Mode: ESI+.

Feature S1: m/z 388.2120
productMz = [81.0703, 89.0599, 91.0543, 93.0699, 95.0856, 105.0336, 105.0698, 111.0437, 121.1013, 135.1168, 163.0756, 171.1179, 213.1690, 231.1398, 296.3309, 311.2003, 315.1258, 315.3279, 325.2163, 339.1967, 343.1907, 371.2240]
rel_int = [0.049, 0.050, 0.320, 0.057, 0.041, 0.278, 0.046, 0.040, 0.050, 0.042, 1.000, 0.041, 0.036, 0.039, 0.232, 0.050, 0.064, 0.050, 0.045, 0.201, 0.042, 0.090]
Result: The ion is C22H30NO5+. Eluted at 621 s.
Peak assignments: m/z 343.1907 C21H27O4+ (CH3NO lost); m/z 311.2003 C21H27O2+ (CH3NO3 lost); m/z 171.1179 C13H15+; m/z 163.0756 C10H11O2+; m/z 135.1168 C10H15+; m/z 121.1013 C9H13+; m/z 111.0437 C6H7O2+; m/z 105.0698 C8H9+; m/z 105.0336 C7H5O+; m/z 95.0856 C7H11+; m/z 93.0699 C7H9+; m/z 91.0543 C7H7+; m/z 81.0703 C6H9+

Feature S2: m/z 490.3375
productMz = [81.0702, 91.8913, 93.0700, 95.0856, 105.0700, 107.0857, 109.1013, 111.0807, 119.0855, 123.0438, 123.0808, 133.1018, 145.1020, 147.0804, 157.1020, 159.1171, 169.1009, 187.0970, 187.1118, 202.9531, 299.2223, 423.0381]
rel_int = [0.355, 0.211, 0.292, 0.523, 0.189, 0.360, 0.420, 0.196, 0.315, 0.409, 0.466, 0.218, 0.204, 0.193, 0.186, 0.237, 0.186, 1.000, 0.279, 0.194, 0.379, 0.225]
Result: The ion is C25H48NO8+. Eluted at 624 s.
Peak assignments: m/z 299.2223 C17H31O4+ (C8H17NO4 lost); m/z 187.1118 C13H15O+; m/z 187.0970 C9H15O4+; m/z 169.1009 C13H13+; m/z 159.1171 C12H15+; m/z 157.1020 C12H13+; m/z 147.0804 C10H11O+; m/z 145.1020 C11H13+; m/z 133.1018 C10H13+; m/z 123.0808 C8H11O+; m/z 123.0438 C7H7O2+; m/z 119.0855 C9H11+; m/z 111.0807 C7H11O+; m/z 109.1013 C8H13+; m/z 107.0857 C8H11+; m/z 105.0700 C8H9+; m/z 95.0856 C7H11+; m/z 93.0700 C7H9+; m/z 81.0702 C6H9+

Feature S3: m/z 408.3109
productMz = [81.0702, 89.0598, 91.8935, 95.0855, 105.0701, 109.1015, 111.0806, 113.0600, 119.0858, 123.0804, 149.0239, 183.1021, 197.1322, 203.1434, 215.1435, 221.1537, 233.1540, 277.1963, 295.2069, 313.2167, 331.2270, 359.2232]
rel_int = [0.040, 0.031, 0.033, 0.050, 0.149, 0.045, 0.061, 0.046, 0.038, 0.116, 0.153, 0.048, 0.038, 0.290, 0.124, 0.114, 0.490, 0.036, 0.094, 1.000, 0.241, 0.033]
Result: The ion is C24H42NO4+. Eluted at 625 s.
Peak assignments: m/z 331.2270 C21H31O3+ (C3H11NO lost); m/z 313.2167 C21H29O2+ (C3H13NO2 lost); m/z 295.2069 C21H27O+ (C3H15NO3 lost); m/z 233.1540 C15H21O2+ (C9H21NO2 lost); m/z 221.1537 C14H21O2+ (C10H21NO2 lost); m/z 215.1435 C15H19O+ (C9H23NO3 lost); m/z 203.1434 C14H19O+; m/z 183.1021 C10H15O3+; m/z 149.0239 C8H5O3+; m/z 123.0804 C8H11O+; m/z 113.0600 C6H9O2+; m/z 111.0806 C7H11O+; m/z 109.1015 C8H13+; m/z 105.0701 C8H9+; m/z 95.0855 C7H11+

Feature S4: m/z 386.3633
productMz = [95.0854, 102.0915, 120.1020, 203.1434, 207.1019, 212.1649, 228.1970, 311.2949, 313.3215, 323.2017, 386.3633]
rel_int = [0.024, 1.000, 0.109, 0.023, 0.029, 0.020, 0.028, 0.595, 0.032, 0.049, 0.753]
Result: Likely formula C23H47NO3 ([M+H]+, ion C23H48NO3+). Class: Fatty Acyls. Eluted at 629 s.
Structure candidates for C23H47NO3 [M+H]+, most likely first: 2-[2-hydroxyethyl(methyl)amino]ethyl octadecanoate, CCCCCCCCCCCCCCCCCC(=O)OCCN(C)CCO 15%; CCCCCCCCCCCCCCCCCC(=O)N(CCO)CC(C)O (in silico) 3%; other 82%
Peak assignments: m/z 386.3633 precursor; m/z 311.2949 C20H39O2+ (C3H9NO lost); m/z 120.1020 C5H14NO2+; m/z 102.0915 C5H12NO+

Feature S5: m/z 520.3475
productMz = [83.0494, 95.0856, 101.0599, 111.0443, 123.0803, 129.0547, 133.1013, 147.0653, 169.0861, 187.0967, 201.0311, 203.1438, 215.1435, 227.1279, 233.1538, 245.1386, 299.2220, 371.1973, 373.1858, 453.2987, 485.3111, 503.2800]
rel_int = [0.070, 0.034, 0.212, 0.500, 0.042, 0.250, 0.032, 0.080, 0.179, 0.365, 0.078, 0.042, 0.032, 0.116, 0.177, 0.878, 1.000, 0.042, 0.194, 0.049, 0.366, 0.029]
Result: Likely formula C26H46O9 ([M+NH4]+, ion C26H50NO9+). Eluted at 634 s.
Peak assignments: m/z 485.3111 C26H45O8+ (H2O + NH3 lost); m/z 299.2220 C17H31O4+; m/z 245.1386 C12H21O5+; m/z 233.1538 C15H21O2+; m/z 227.1279 C12H19O4+; m/z 203.1438 C14H19O+; m/z 187.0967 C9H15O4+; m/z 169.0861 C9H13O3+; m/z 147.0653 C6H11O4+; m/z 129.0547 C6H9O3+; m/z 123.0803 C8H11O+; m/z 111.0443 C6H7O2+; m/z 101.0599 C5H9O2+; m/z 83.0494 C5H7O+

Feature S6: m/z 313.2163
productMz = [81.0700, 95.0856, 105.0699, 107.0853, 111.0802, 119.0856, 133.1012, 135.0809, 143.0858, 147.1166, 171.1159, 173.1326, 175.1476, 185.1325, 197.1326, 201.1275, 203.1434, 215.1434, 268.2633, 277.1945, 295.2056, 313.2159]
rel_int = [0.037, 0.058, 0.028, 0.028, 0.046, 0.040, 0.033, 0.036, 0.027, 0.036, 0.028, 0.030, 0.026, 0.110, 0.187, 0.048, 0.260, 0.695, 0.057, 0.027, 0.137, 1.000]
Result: The ion is C21H29O2+. Eluted at 637 s.
Peak assignments: m/z 313.2159 precursor; m/z 295.2056 C21H27O+ (H2O lost); m/z 215.1434 C15H19O+ (C6H10O lost); m/z 203.1434 C14H19O+ (C7H10O lost); m/z 201.1275 C14H17O+ (C7H12O lost); m/z 197.1326 C15H17+ (C6H12O2 lost); m/z 185.1325 C14H17+ (C7H12O2 lost); m/z 173.1326 C13H17+ (C8H12O2 lost); m/z 147.1166 C11H15+ (C10H14O2 lost); m/z 135.0809 C9H11O+ (C12H18O lost); m/z 133.1012 C10H13+ (C11H16O2 lost); m/z 119.0856 C9H11+ (C12H18O2 lost); m/z 111.0802 C7H11O+; m/z 105.0699 C8H9+; m/z 95.0856 C7H11+; m/z 81.0700 C6H9+

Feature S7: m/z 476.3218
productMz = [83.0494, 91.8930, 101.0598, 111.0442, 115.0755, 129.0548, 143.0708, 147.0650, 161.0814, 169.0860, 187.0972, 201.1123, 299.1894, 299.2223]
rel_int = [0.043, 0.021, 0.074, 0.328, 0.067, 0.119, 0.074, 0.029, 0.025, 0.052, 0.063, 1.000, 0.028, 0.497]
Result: Likely formula C24H42O8 ([M+NH4]+, ion C24H46NO8+). Eluted at 649 s.
Peak assignments: m/z 299.2223 C17H31O4+ (C7H15NO4 lost); m/z 201.1123 C10H17O4+; m/z 187.0972 C9H15O4+; m/z 169.0860 C9H13O3+; m/z 143.0708 C7H11O3+; m/z 129.0548 C6H9O3+; m/z 115.0755 C6H11O2+; m/z 111.0442 C6H7O2+; m/z 101.0598 C5H9O2+; m/z 83.0494 C5H7O+

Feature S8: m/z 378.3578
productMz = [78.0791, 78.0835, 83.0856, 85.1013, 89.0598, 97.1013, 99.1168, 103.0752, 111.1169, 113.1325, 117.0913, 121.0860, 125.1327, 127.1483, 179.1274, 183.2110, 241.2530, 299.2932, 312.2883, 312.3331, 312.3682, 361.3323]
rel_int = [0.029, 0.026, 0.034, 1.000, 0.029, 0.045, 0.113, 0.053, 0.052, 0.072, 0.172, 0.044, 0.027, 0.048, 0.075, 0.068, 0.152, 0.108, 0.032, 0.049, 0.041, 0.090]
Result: Likely formula C21H44O4 ([M+NH4]+, ion C21H48NO4+). Class: Organooxygen compounds. Eluted at 690 s.
Peak assignments: m/z 361.3323 C21H45O4+ (NH3 lost); m/z 183.2110 C13H27+ (C8H21NO4 lost); m/z 179.1274 C8H19O4+ (C13H29N lost); m/z 127.1483 C9H19+; m/z 121.0860 C5H13O3+; m/z 117.0913 C6H13O2+; m/z 113.1325 C8H17+; m/z 111.1169 C8H15+; m/z 103.0752 C5H11O2+; m/z 99.1168 C7H15+; m/z 97.1013 C7H13+; m/z 85.1013 C6H13+

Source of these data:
Source given for the study: Ocean Environmental Samples
Instrument: Q Exactive
Method: Q Exactive LC-MS
Dataset: 220420 PlumesBlooms EnvMetabOrbi
Accession: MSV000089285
